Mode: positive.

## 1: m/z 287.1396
30-100%	182.083 [C12H10N2+•] 209.107 [C14H13N2+ (C2H6O3 lost)] 251.119 [C16H15N2O+ (2 H2O lost)] 269.128 [C16H17N2O2+ (H2O lost)]
10-30%	193.077 [C13H9N2+ (C3H10O3 lost)] 198.081 207.093 208.098 [C14H12N2+•] 233.106 [C16H13N2+ (3 H2O lost)] 270.133
0-10%	170.093 181.078 195.064 195.091 [C13H11N2+ (C3H8O3 lost)] 197.069 206.080 210.116 219.092 [C15H11N2+ (CH8O3 lost)] 221.108 [C15H13N2+ (CH6O3 lost)] 223.126 234.110 287.141 [C16H19N2O3+ (precursor)]
ID: C16H19N2O3+; most likely C16H18N2O3 as [M+H]+. No structure assigned. Likely class: Harmala alkaloids. Eluted at 3.2 min.
Possible structures for C16H18N2O3 [M+H]+ (probability): 5-(9H-pyrido[3,4-b]indol-1-yl)pentane-1,2,5-triol, OCC(O)CCC(O)c1nccc2c1[nH]c1ccccc12 (in silico): 0.07; CC(C(O)CO)C(O)c1nccc2c1[nH]c1ccccc12 (in silico): 0.05; OCC(O)C(O)CCc1nccc2c1[nH]c1ccccc12 (in silico): 0.03; other: 0.85

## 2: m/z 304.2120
30-100%	85.029 [C4H5O2+] 227.127 [C12H19O4+ (C3H11NO lost)] 304.211 [C15H30NO5+ (precursor)]
10-30%	125.096 [C8H13O+] 136.077 144.102 [C7H14NO2+]
0-10%	79.056 84.080 86.032 86.096 97.087 97.100 103.040 119.048 129.078 129.100 143.105 195.092 228.133 285.126
ID: acylcarnitine; CAR 8:0;O; C15H29NO5; [M+H]+. Eluted at 2.9 min.

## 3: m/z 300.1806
30-100%	97.065 [C6H9O+]
10-30%	144.102 [C7H14NO2+] 300.182 [C15H26NO5+ (precursor)]
0-10%	79.054 [C6H7+] 85.029 [C4H5O2+] 98.069 145.050 [C6H9O4+] 239.080 283.109
ID: The ion is C15H26NO5+. Eluted at 3.0 min.

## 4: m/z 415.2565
30-100%	173.128 [C8H17N2O2+] 215.140 [C10H19N2O3+]
0-10%	70.067 86.097 [C5H12N+] 110.072 128.107 [C7H14NO+] 129.099 159.109 169.132 [C9H17N2O+] 174.133 178.085 201.120 216.138 [C14H18NO+] 229.156 [C11H21N2O3+] 413.223
ID: C19H35N4O6+; most likely C19H34N4O6 as [M+H]+. No structure assigned. Eluted at 3.4 min.

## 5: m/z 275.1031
30-100%	156.081 [C11H10N+] 184.075 [C12H10NO+ (C2H5NO3 lost)] 202.086 [C12H12NO2+ (C2H3NO2 lost)]
10-30%	159.094 168.080 [C12H10N+] 185.082
0-10%	118.063 129.070 [C10H9+] 130.065 [C9H8N+] 142.066 [C10H8N+] 157.084 170.060 [C11H8NO+] 183.090 188.071 [C11H10NO2+ (C3H5NO2 lost)] 194.067 196.073 198.055 [C12H8NO2+ (C2H7NO2 lost)] 203.086 212.071 [C13H10NO2+ (CH5NO2 lost)] 229.099 240.065 [C14H10NO3+ (H2O + NH3 lost)] 258.079
ID: Best formula C14H14N2O4 as [M+H]+; not identified further. Eluted at 3.1 min.

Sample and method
Source given for the study: food metagenome
Acquired on: maXis
Preparation in this study: Standard ethanol extraction; C18 reversed-phase UHPLC; Bruker maXis Impact Q-TOF, positive polarity LC-MS/MS.
Extract: ethanol
Treatment: cooked
Method: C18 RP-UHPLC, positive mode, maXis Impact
Title: GFOP - Food - Plate12 fruit vegetable
